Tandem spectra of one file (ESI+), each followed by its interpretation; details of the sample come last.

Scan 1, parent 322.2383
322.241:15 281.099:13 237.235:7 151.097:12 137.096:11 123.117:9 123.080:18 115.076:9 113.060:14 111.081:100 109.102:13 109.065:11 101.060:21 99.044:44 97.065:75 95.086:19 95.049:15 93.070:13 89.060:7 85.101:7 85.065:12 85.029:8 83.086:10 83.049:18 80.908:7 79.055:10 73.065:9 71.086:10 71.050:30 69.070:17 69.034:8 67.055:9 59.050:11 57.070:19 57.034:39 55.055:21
Ion formula C19H32NO3+; adduct and structure open. RT = 11.1 min.
Peak formulas, by exact mass: m/z 322.241 precursor | m/z 137.096 C9H13O+ | m/z 123.117 C9H15+ | m/z 123.080 C8H11O+ | m/z 115.076 C6H11O2+ | m/z 113.060 C6H9O2+ | m/z 111.081 C7H11O+ | m/z 109.102 C8H13+ | m/z 109.065 C7H9O+ | m/z 101.060 C5H9O2+ | m/z 99.044 C5H7O2+ | m/z 97.065 C6H9O+ | m/z 95.086 C7H11+ | m/z 95.049 C6H7O+ | m/z 93.070 C7H9+ | m/z 85.101 C6H13+ | m/z 85.065 C5H9O+ | m/z 85.029 C4H5O2+ | m/z 83.086 C6H11+ | m/z 83.049 C5H7O+ | m/z 79.055 C6H7+ | m/z 73.065 C4H9O+ | m/z 71.086 C5H11+ | m/z 71.050 C4H7O+ | m/z 69.070 C5H9+ | m/z 69.034 C4H5O+ | m/z 67.055 C5H7+ | m/z 59.050 C3H7O+ | m/z 57.070 C4H9+ | m/z 57.034 C3H5O+ | m/z 55.055 C4H7+

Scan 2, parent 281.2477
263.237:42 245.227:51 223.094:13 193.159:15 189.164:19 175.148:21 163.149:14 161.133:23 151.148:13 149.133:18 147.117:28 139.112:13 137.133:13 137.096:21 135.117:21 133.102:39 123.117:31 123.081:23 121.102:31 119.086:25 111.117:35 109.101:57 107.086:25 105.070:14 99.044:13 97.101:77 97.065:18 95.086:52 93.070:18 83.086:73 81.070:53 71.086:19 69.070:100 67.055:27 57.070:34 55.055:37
Ion formula C18H33O2+; adduct and structure open. RT = 11.2 min.
Peak formulas, by exact mass: m/z 263.237 C18H31O+ (loss of H2O) | m/z 245.227 C18H29+ (loss of 2 H2O) | m/z 193.159 C13H21O+ (loss of C5H12O) | m/z 163.149 C12H19+ | m/z 151.148 C11H19+ | m/z 149.133 C11H17+ | m/z 147.117 C11H15+ | m/z 139.112 C9H15O+ | m/z 137.133 C10H17+ | m/z 137.096 C9H13O+ | m/z 135.117 C10H15+ | m/z 133.102 C10H13+ | m/z 123.117 C9H15+ | m/z 123.081 C8H11O+ | m/z 121.102 C9H13+ | m/z 119.086 C9H11+ | m/z 111.117 C8H15+ | m/z 109.101 C8H13+ | m/z 107.086 C8H11+ | m/z 105.070 C8H9+ | m/z 99.044 C5H7O2+ | m/z 97.101 C7H13+ | m/z 97.065 C6H9O+ | m/z 95.086 C7H11+ | m/z 93.070 C7H9+ | m/z 83.086 C6H11+ | m/z 81.070 C6H9+ | m/z 71.086 C5H11+ | m/z 69.070 C5H9+ | m/z 67.055 C5H7+ | m/z 57.070 C4H9+ | m/z 55.055 C4H7+

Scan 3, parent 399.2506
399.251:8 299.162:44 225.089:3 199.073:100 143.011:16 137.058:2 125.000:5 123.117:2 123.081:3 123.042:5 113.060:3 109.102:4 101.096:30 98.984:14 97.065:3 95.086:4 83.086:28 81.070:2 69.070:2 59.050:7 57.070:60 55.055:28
Ion formula C18H40O7P+; adduct and structure open. Likely class: Organic phosphoric acids and derivatives. RT = 11.2 min.
Peak formulas, by exact mass: m/z 399.251 precursor | m/z 299.162 C12H28O6P+ | m/z 199.073 C6H16O5P+ | m/z 143.011 C2H8O5P+ | m/z 125.000 C2H6O4P+ | m/z 101.096 C6H13O+ | m/z 98.984 H4O4P+ | m/z 83.086 C6H11+ | m/z 59.050 C3H7O+ | m/z 57.070 C4H9+ | m/z 55.055 C4H7+

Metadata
Organism: Mus musculus
Mass spectrometer: Q Exactive
Preparation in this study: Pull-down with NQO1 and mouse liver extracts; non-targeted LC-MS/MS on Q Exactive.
Run details: material: liver extract
Data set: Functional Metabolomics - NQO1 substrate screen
